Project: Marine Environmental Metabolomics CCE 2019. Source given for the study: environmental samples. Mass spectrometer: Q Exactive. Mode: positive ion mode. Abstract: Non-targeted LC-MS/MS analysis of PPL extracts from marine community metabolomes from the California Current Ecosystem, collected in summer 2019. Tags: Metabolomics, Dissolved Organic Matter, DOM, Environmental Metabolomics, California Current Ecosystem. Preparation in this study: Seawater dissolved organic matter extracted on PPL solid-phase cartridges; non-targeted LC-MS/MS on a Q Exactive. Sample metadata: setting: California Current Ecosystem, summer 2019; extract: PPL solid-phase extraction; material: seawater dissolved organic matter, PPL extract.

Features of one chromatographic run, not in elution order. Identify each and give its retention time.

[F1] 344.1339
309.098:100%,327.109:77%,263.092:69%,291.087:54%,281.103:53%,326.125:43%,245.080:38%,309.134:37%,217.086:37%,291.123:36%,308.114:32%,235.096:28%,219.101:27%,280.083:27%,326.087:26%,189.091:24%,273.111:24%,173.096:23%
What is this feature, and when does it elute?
Composition C15H22NO8+; not identified further. (p = 1.00). RT 2.2 min.
Annotated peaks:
m/z 327.109 C15H19O8+ loss of NH3
m/z 326.125 C15H20NO7+ loss of H2O
m/z 309.098 C15H17O7+ loss of H2O + NH3
m/z 308.114 C15H18NO6+ loss of 2 H2O
m/z 291.087 C15H15O6+ loss of 2 H2O + NH3
m/z 281.103 C14H17O6+ loss of CH5NO2
m/z 280.083 C13H14NO6+ loss of C2H8O2
m/z 263.092 C14H15O5+ loss of CH7NO3
m/z 217.086 C13H13O3+
m/z 189.091 C12H13O2+
m/z 173.096 C12H13O+

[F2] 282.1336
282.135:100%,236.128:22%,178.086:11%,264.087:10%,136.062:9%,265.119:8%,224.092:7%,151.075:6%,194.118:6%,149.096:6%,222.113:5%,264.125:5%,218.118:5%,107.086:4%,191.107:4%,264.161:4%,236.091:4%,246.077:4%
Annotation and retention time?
Ion C14H20NO5+, likely [M+H]+ of C14H19NO5; structure open. (p = 0.92). RT 1.1 min.
Annotated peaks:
m/z 282.135 precursor
m/z 236.128 C13H18NO3+ loss of CH2O2
m/z 224.092 C11H14NO4+ loss of C3H6O
m/z 222.113 C12H16NO3+ loss of C2H4O2
m/z 218.118 C13H16NO2+ loss of CH2O2 + H2O
m/z 194.118 C11H16NO2+ loss of C3H4O3
m/z 191.107 C12H15O2+ loss of C2H5NO3
m/z 178.086 C10H12NO2+
m/z 151.075 C9H11O2+
m/z 149.096 C10H13O+
m/z 107.086 C8H11+

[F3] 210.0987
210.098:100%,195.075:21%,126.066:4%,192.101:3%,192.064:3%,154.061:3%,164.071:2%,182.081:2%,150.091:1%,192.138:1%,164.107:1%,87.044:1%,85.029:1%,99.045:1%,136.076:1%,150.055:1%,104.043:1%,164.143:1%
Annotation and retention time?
Ion C8H12N5O2+, likely [M+H]+ of C8H11N5O2; structure open. Likely class: Imidazopyrimidines. (p = 0.94). RT 1.8 min.
Candidates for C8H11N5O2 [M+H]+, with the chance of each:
0.08 8-hydroxy-6-imino-1,3,9-trimethylpurin-2-one, Cn1c(=N)c2nc(O)n(C)c2n(C)c1=O
0.06 2-amino-6-methoxy-7,9-dimethylpurin-8-one, COc1nc(N)nc2c1n(C)c(=O)n2C
0.04 8-Aminocaffeine, Cn1c(=O)c2c(nc(N)n2C)n(C)c1=O
0.03 Cn1c(=O)c2c(nc(O)n2C)n(C)c1=N (in silico)
0.79 something else
Annotated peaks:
m/z 210.098 precursor
m/z 195.075 C7H9N5O2+•
m/z 164.071 C7H8N4O+•
m/z 154.061 C6H8N3O2+ loss of C2H4N2
m/z 126.066 C5H8N3O+ loss of C3H4N2O
m/z 87.044 C4H7O2+
m/z 85.029 C4H5O2+

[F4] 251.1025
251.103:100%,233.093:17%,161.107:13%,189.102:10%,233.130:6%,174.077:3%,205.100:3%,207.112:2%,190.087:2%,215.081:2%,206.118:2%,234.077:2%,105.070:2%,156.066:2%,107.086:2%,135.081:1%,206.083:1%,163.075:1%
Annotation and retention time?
Composition C12H15N2O4+; not identified further. (p = 0.99). RT 1.5 min.
Annotated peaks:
m/z 251.103 precursor
m/z 234.077 C12H12NO4+ loss of NH3
m/z 233.093 C12H13N2O3+ loss of H2O
m/z 206.083 C11H12NO3+ loss of CH3NO
m/z 190.087 C11H12NO2+ loss of CH3NO2
m/z 189.102 C11H13N2O+ loss of CH2O3
m/z 174.077 C7H12NO4+ loss of C5H3N
m/z 163.075 C10H11O2+ loss of C2H4N2O2
m/z 161.107 C10H13N2+ loss of C2H2O4
m/z 156.066 C7H10NO3+ loss of C5H5NO
m/z 135.081 C9H11O+
m/z 107.086 C8H11+
m/z 105.070 C8H9+

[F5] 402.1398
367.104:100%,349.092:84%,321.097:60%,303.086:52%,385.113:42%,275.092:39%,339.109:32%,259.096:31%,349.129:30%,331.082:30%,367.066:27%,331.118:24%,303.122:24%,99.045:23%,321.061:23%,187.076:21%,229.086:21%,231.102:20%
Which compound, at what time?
Ion C17H24NO10+, likely [M+NH4]+ of C17H20O10; structure open. (p = 0.97). RT 1.0 min.
Annotated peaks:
m/z 367.104 C17H19O9+ loss of H2O + NH3
m/z 339.109 C16H19O8+ loss of CH5NO2
m/z 331.082 C17H15O7+ loss of H9NO3
m/z 321.097 C16H17O7+ loss of CH7NO3
m/z 321.061 C15H13O8+ loss of C2H11NO2
m/z 303.086 C16H15O6+ loss of CH9NO4
m/z 275.092 C15H15O5+
m/z 231.102 C14H15O3+
m/z 229.086 C14H13O3+
m/z 187.076 C12H11O2+
m/z 99.045 C5H7O2+

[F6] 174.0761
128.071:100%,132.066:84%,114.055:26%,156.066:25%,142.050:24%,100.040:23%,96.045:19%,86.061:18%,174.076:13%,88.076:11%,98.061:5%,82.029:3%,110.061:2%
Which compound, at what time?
Composition C7H12NO4+; not identified further. Likely class: Carboxylic acids and derivatives. (p = 1.00). RT 1.5 min.
Annotated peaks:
m/z 174.076 precursor
m/z 156.066 C7H10NO3+ loss of H2O
m/z 142.050 C6H8NO3+ loss of CH4O
m/z 132.066 C5H10NO3+ loss of C2H2O
m/z 128.071 C6H10NO2+ loss of CH2O2
m/z 114.055 C5H8NO2+ loss of C2H4O2
m/z 100.040 C4H6NO2+ loss of C3H6O2
m/z 98.061 C5H8NO+ loss of C2H4O3
m/z 96.045 C5H6NO+ loss of C2H6O3
m/z 88.076 C4H10NO+ loss of C3H2O3
m/z 86.061 C4H8NO+ loss of C3H4O3

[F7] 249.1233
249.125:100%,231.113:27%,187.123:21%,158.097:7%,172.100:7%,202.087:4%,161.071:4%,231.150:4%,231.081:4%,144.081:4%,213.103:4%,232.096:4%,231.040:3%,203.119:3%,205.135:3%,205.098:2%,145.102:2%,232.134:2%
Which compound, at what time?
Composition C13H17N2O3+; not identified further. (p = 1.00). RT 1.7 min.
Annotated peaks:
m/z 249.125 precursor
m/z 231.113 C13H15N2O2+ loss of H2O
m/z 213.103 C13H13N2O+ loss of 2 H2O
m/z 205.135 C12H17N2O+ loss of CO2
m/z 205.098 C11H13N2O2+ loss of C2H4O
m/z 203.119 C12H15N2O+ loss of CH2O2
m/z 202.087 C12H12NO2+ loss of CH5NO
m/z 187.123 C12H15N2+ loss of CH2O3
m/z 172.100 C11H12N2+•
m/z 161.071 C9H9N2O+ loss of C4H8O2
m/z 158.097 C11H12N+ loss of C2H5NO3
m/z 144.081 C10H10N+

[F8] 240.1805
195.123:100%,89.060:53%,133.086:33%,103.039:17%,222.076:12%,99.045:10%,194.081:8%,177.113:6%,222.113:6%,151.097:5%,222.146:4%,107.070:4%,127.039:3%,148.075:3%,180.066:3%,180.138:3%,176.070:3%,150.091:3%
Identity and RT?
Ion C10H26NO5+, likely [M+NH4]+ of C10H22O5; structure open. Likely class: Organooxygen compounds. (p = 0.92). RT 1.7 min.
Candidates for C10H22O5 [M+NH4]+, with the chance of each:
0.43 3,6,9,12-Tetraoxatetradecan-1-ol, CCOCCOCCOCCOCCO
0.57 something else
Annotated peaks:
m/z 195.123 C8H19O5+ loss of C2H7N
m/z 177.113 C8H17O4+ loss of C2H9NO
m/z 151.097 C6H15O4+ loss of C4H11NO
m/z 103.039 C4H7O3+
m/z 99.045 C5H7O2+
m/z 89.060 C4H9O2+

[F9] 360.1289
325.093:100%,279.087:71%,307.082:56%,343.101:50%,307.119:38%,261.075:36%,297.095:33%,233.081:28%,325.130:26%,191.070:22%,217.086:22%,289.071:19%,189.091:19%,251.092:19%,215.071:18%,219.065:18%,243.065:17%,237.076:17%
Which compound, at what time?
Ion C15H22NO9+, likely [M+NH4]+ of C15H18O9; structure open. (p = 0.94). RT 1.3 min.
Annotated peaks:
m/z 325.093 C15H17O8+ loss of H2O + NH3
m/z 307.082 C15H15O7+ loss of 2 H2O + NH3
m/z 279.087 C14H15O6+ loss of CH7NO3
m/z 251.092 C13H15O5+
m/z 243.065 C14H11O4+
m/z 237.076 C12H13O5+
m/z 233.081 C13H13O4+
m/z 217.086 C13H13O3+
m/z 215.071 C13H11O3+
m/z 191.070 C11H11O3+
m/z 189.091 C12H13O2+

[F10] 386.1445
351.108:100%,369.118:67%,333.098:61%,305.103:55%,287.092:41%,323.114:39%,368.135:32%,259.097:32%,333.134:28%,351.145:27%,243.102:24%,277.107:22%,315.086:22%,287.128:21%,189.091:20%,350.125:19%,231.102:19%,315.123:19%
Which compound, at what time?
Composition C17H24NO9+; not identified further. (p = 1.00). RT 2.5 min.
Annotated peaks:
m/z 368.135 C17H22NO8+ loss of H2O
m/z 351.108 C17H19O8+ loss of H2O + NH3
m/z 350.125 C17H20NO7+ loss of 2 H2O
m/z 333.098 C17H17O7+ loss of 2 H2O + NH3
m/z 323.114 C16H19O7+ loss of CH5NO2
m/z 305.103 C16H17O6+ loss of CH7NO3
m/z 287.092 C16H15O5+ loss of CH9NO4
m/z 277.107 C15H17O5+
m/z 259.097 C15H15O4+
m/z 243.102 C15H15O3+
m/z 231.102 C14H15O3+
m/z 189.091 C12H13O2+

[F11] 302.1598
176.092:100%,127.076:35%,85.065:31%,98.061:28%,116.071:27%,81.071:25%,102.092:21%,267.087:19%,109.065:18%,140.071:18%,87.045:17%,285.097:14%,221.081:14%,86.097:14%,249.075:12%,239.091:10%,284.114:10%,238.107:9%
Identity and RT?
Composition C14H24NO6+; not identified further. (p = 0.95). RT 2.2 min.
Annotated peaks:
m/z 176.092 C7H14NO4+
m/z 140.071 C7H10NO2+
m/z 127.076 C7H11O2+
m/z 116.071 C5H10NO2+
m/z 109.065 C7H9O+
m/z 102.092 C5H12NO+
m/z 98.061 C5H8NO+
m/z 87.045 C4H7O2+
m/z 86.097 C5H12N+
m/z 85.065 C5H9O+
m/z 81.071 C6H9+

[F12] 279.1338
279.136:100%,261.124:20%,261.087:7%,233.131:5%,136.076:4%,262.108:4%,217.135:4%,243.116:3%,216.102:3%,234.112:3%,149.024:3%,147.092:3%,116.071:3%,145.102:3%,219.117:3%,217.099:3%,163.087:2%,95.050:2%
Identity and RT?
Composition C14H19N2O4+; not identified further. (p = 0.95). RT 2.2 min.
Annotated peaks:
m/z 279.136 precursor
m/z 262.108 C14H16NO4+ loss of NH3
m/z 261.124 C14H17N2O3+ loss of H2O
m/z 217.135 C13H17N2O+ loss of CH2O3
m/z 217.099 C12H13N2O2+ loss of C2H6O2
m/z 163.087 C9H11N2O+
m/z 149.024 C8H5O3+
m/z 147.092 C9H11N2+
m/z 136.076 C8H10NO+
m/z 116.071 C5H10NO2+
m/z 95.050 C6H7O+

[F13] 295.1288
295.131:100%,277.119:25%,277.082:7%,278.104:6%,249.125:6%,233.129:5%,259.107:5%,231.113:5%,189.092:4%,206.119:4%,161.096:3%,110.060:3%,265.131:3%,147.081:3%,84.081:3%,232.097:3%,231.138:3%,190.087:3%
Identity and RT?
Composition C14H19N2O5+; not identified further. (p = 1.00). RT 1.3 min.
Annotated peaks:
m/z 295.131 precursor
m/z 278.104 C14H16NO5+ loss of NH3
m/z 277.119 C14H17N2O4+ loss of H2O
m/z 249.125 C13H17N2O3+ loss of CH2O2
m/z 233.129 C13H17N2O2+ loss of CH2O3
m/z 232.097 C13H14NO3+ loss of CH5NO2
m/z 231.113 C13H15N2O2+ loss of CH2O2 + H2O
m/z 206.119 C12H16NO2+ loss of C2H3NO3
m/z 190.087 C11H12NO2+
m/z 189.092 C12H13O2+
m/z 161.096 C11H13O+
m/z 147.081 C10H11O+
m/z 110.060 C6H8NO+
m/z 84.081 C5H10N+

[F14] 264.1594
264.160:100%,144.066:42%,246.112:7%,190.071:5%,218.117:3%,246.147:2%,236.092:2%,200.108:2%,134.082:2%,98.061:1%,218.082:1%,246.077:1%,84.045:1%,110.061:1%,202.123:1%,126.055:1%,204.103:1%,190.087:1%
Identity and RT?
Composition C15H22NO3+; not identified further. (p = 0.94). RT 1.2 min.
Annotated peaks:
m/z 264.160 precursor
m/z 144.066 C6H10NO3+

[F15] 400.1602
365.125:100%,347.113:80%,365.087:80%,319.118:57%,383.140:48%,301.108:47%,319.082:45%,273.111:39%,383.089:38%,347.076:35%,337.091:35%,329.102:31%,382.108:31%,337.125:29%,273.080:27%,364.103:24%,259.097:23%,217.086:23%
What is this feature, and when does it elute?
Composition C18H26NO9+; not identified further. (p = 1.00). RT 2.4 min.
Annotated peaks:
m/z 365.125 C18H21O8+ loss of H2O + NH3
m/z 347.113 C18H19O7+ loss of 2 H2O + NH3
m/z 329.102 C18H17O6+ loss of H9NO3
m/z 319.118 C17H19O6+ loss of CH7NO3
m/z 319.082 C16H15O7+ loss of C2H11NO2
m/z 301.108 C17H17O5+ loss of CH9NO4
m/z 259.097 C15H15O4+
m/z 217.086 C13H13O3+

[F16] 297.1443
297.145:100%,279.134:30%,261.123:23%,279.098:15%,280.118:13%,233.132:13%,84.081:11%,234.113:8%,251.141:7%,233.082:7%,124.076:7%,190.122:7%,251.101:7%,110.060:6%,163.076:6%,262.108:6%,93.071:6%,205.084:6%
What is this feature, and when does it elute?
Composition C14H21N2O5+; not identified further. (p = 0.99). RT 2.5 min.
Annotated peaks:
m/z 297.145 precursor
m/z 280.118 C14H18NO5+ loss of NH3
m/z 279.134 C14H19N2O4+ loss of H2O
m/z 262.108 C14H16NO4+ loss of H2O + NH3
m/z 251.141 C13H19N2O3+ loss of CH2O2
m/z 234.113 C13H16NO3+ loss of CH5NO2
m/z 233.082 C13H13O4+ loss of CH8N2O
m/z 190.122 C12H16NO+
m/z 163.076 C10H11O2+
m/z 124.076 C7H10NO+
m/z 110.060 C6H8NO+
m/z 93.071 C7H9+
m/z 84.081 C5H10N+

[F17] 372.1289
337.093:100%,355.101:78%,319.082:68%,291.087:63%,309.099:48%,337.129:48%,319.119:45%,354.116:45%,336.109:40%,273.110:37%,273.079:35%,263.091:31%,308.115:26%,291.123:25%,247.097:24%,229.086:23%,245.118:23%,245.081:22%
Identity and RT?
Composition C16H22NO9+; not identified further. (p = 1.00). RT 1.9 min.
Annotated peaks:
m/z 337.093 C16H17O8+ loss of H2O + NH3
m/z 336.109 C16H18NO7+ loss of 2 H2O
m/z 319.082 C16H15O7+ loss of 2 H2O + NH3
m/z 309.099 C15H17O7+ loss of CH5NO2
m/z 308.115 C15H18NO6+ loss of CH2O2 + H2O
m/z 291.087 C15H15O6+ loss of CH7NO3
m/z 247.097 C14H15O4+
m/z 245.118 C15H17O3+
m/z 245.081 C14H13O4+
m/z 229.086 C14H13O3+

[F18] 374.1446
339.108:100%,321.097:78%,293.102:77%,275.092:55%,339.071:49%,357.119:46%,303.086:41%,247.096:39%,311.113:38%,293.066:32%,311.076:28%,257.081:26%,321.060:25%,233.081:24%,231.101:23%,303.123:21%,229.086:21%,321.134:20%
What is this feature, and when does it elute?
Ion C16H24NO9+, likely [M+NH4]+ of C16H20O9; structure open. (p = 0.99). RT 1.9 min.
Annotated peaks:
m/z 357.119 C16H21O9+ loss of NH3
m/z 339.108 C16H19O8+ loss of H2O + NH3
m/z 293.102 C15H17O6+ loss of CH7NO3
m/z 293.066 C14H13O7+ loss of C2H11NO2
m/z 275.092 C15H15O5+ loss of CH9NO4
m/z 233.081 C13H13O4+

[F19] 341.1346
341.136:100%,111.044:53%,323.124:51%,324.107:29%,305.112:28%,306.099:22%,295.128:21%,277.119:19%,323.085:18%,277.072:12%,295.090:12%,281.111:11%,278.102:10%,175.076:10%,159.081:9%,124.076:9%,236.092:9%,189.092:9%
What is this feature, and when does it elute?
Composition C15H21N2O7+; not identified further. (p = 0.99). RT 1.4 min.
Annotated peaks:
m/z 341.136 precursor
m/z 323.124 C15H19N2O6+ loss of H2O
m/z 306.099 C15H16NO6+ loss of H2O + NH3
m/z 277.119 C14H17N2O4+ loss of CH2O2 + H2O
m/z 277.072 C14H13O6+ loss of CH8N2O
m/z 236.092 C12H14NO4+
m/z 189.092 C12H13O2+
m/z 175.076 C11H11O2+
m/z 159.081 C11H11O+
m/z 124.076 C7H10NO+
m/z 111.044 C6H7O2+

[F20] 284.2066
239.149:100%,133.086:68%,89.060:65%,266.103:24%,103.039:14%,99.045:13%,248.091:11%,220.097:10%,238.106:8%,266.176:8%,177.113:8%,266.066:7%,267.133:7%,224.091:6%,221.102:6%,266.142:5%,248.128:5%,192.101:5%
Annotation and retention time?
Ion C12H30NO6+, likely [M+NH4]+ of C12H26O6; structure open. Likely class: Organooxygen compounds. (p = 0.90). RT 2.4 min.
Candidates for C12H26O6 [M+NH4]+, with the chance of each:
0.41 3,6,9,12,15-Pentaoxaheptadecan-1-ol, CCOCCOCCOCCOCCOCCO
0.59 something else
Annotated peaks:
m/z 239.149 C10H23O6+ loss of C2H7N
m/z 103.039 C4H7O3+
m/z 99.045 C5H7O2+
m/z 89.060 C4H9O2+

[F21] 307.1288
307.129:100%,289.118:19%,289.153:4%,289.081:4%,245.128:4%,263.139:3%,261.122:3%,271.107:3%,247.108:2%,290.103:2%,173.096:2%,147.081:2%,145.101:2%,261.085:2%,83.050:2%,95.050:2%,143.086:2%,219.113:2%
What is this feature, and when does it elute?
Composition C15H19N2O5+; not identified further. (p = 1.00). RT 1.3 min.
Annotated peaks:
m/z 307.129 precursor
m/z 290.103 C15H16NO5+ loss of NH3
m/z 289.118 C15H17N2O4+ loss of H2O
m/z 247.108 C13H15N2O3+ loss of C2H4O2
m/z 219.113 C12H15N2O2+ loss of C3H4O3
m/z 173.096 C12H13O+
m/z 147.081 C10H11O+
m/z 143.086 C11H11+
m/z 95.050 C6H7O+
m/z 83.050 C5H7O+

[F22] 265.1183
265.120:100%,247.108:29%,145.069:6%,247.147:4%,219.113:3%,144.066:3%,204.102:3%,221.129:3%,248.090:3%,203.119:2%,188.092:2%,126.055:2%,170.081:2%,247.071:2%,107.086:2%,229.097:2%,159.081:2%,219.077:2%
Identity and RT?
Composition C13H17N2O4+; not identified further. (p = 0.99). RT 1.2 min.
Annotated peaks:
m/z 265.120 precursor
m/z 247.108 C13H15N2O3+ loss of H2O
m/z 229.097 C13H13N2O2+ loss of 2 H2O
m/z 221.129 C12H17N2O2+ loss of CO2
m/z 219.113 C12H15N2O2+ loss of CH2O2
m/z 219.077 C11H11N2O3+ loss of C2H6O
m/z 204.102 C12H14NO2+ loss of CH3NO2
m/z 203.119 C12H15N2O+ loss of CH2O3
m/z 188.092 C8H14NO4+ loss of C5H3N
m/z 170.081 C8H12NO3+ loss of C5H5NO
m/z 159.081 C11H11O+
m/z 144.066 C6H10NO3+
m/z 126.055 C6H8NO2+
m/z 107.086 C8H11+

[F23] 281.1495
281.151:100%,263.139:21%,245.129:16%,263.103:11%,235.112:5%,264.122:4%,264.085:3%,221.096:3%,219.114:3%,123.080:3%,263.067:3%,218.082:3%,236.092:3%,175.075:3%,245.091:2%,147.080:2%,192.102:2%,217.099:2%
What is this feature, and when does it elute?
Composition C14H21N2O4+; not identified further. (p = 0.95). RT 1.8 min.
Annotated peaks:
m/z 281.151 precursor
m/z 263.139 C14H19N2O3+ loss of H2O
m/z 245.129 C14H17N2O2+ loss of 2 H2O
m/z 236.092 C12H14NO4+ loss of C2H7N
m/z 219.114 C12H15N2O2+ loss of C2H6O2
m/z 218.082 C12H12NO3+ loss of C2H9NO
m/z 217.099 C12H13N2O2+ loss of C2H8O2
m/z 192.102 C11H14NO2+ loss of C3H7NO2
m/z 175.075 C11H11O2+
m/z 147.080 C10H11O+

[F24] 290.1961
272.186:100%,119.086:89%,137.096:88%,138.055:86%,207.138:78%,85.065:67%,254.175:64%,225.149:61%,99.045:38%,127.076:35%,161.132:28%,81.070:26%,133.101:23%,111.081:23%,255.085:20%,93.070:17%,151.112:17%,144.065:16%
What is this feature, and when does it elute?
Composition C14H28NO5+; not identified further. (p = 0.99). RT 2.5 min.
Annotated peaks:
m/z 272.186 C14H26NO4+ loss of H2O
m/z 225.149 C13H21O3+ loss of CH7NO2
m/z 207.138 C13H19O2+ loss of CH9NO3
m/z 161.132 C12H17+
m/z 151.112 C10H15O+
m/z 144.065 C6H10NO3+
m/z 138.055 C7H8NO2+
m/z 137.096 C9H13O+
m/z 127.076 C7H11O2+
m/z 119.086 C9H11+
m/z 111.081 C7H11O+
m/z 99.045 C5H7O2+
m/z 93.070 C7H9+
m/z 85.065 C5H9O+
m/z 81.070 C6H9+

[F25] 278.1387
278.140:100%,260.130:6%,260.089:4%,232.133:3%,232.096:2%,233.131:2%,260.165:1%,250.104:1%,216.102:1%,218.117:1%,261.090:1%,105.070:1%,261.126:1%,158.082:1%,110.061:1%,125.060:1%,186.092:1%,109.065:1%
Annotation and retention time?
Composition C15H20NO4+; not identified further. (p = 0.98). RT 1.2 min.
Annotated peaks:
m/z 278.140 precursor
m/z 260.130 C15H18NO3+ loss of H2O
m/z 232.133 C14H18NO2+ loss of CH2O2
m/z 216.102 C13H14NO2+ loss of C2H6O2
m/z 186.092 C12H12NO+ loss of C3H8O3
m/z 158.082 C7H12NO3+
m/z 125.060 C7H9O2+
m/z 110.061 C6H8NO+
m/z 109.065 C7H9O+
m/z 105.070 C8H9+

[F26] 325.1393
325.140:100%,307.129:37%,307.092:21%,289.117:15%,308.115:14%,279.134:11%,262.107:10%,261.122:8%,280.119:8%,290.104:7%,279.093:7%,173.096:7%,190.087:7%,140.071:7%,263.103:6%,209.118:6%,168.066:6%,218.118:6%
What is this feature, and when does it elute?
Composition C15H21N2O6+; not identified further. (p = 0.99). RT 1.5 min.
Annotated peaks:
m/z 325.140 precursor
m/z 308.115 C15H18NO6+ loss of NH3
m/z 307.129 C15H19N2O5+ loss of H2O
m/z 290.104 C15H16NO5+ loss of H2O + NH3
m/z 280.119 C14H18NO5+ loss of CH3NO
m/z 263.103 C13H15N2O4+ loss of C2H6O2
m/z 218.118 C13H16NO2+
m/z 209.118 C12H17O3+
m/z 190.087 C11H12NO2+
m/z 173.096 C12H13O+
m/z 168.066 C8H10NO3+
m/z 140.071 C7H10NO2+
